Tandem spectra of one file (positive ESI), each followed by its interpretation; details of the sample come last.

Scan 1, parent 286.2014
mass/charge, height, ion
286.201, 999, C15H28NO4+ (precursor)
268.191, 92, C15H26NO3+ (loss of H2O)
268.156, 25, 
268.115, 15, 
268.082, 23, 
240.196, 78, C14H26NO2+ (loss of CH2O2)
226.144, 19, C12H20NO3+ (loss of C3H8O)
222.185, 93, C14H24NO+ (loss of CH2O2 + H2O)
222.075, 21, 
140.082, 55, 
Call: The ion is C15H28NO4+. Estimated probability 0.94. tR 122 s.

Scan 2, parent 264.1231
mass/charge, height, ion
264.124, 999, C14H18NO4+ (precursor)
246.134, 18, 
246.113, 306, C14H16NO3+ (loss of H2O)
228.102, 42, C14H14NO2+ (loss of 2 H2O)
218.118, 100, C13H16NO2+ (loss of CH2O2)
203.095, 24, 
200.107, 22, C13H14NO+ (loss of CH2O2 + H2O)
186.091, 18, C12H12NO+ (loss of C2H6O3)
160.112, 24, C11H14N+
150.128, 24, C10H16N+
Call: The ion is C14H18NO4+. Estimated probability 1.00. tR 128 s.

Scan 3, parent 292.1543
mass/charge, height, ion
292.155, 999, C16H22NO4+ (precursor)
274.144, 172, C16H20NO3+ (loss of H2O)
274.109, 39, 
256.135, 16, 
246.149, 19, C15H20NO2+ (loss of CH2O2)
246.110, 15, 
228.139, 22, C15H18NO+ (loss of CH2O2 + H2O)
214.087, 16, C13H12NO2+ (loss of C3H10O2)
110.096, 19, C7H12N+
96.081, 59, C6H10N+
Call: Likely formula C16H21NO4 ([M+H]+, ion C16H22NO4+). Estimated probability 0.91. tR 133 s.

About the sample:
Source given for the study: environmental samples
Acquired on: Q Exactive
Sample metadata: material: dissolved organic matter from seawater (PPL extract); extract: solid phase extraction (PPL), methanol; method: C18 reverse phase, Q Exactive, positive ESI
Data set: Lab ETNP 2017 and 2018
Repository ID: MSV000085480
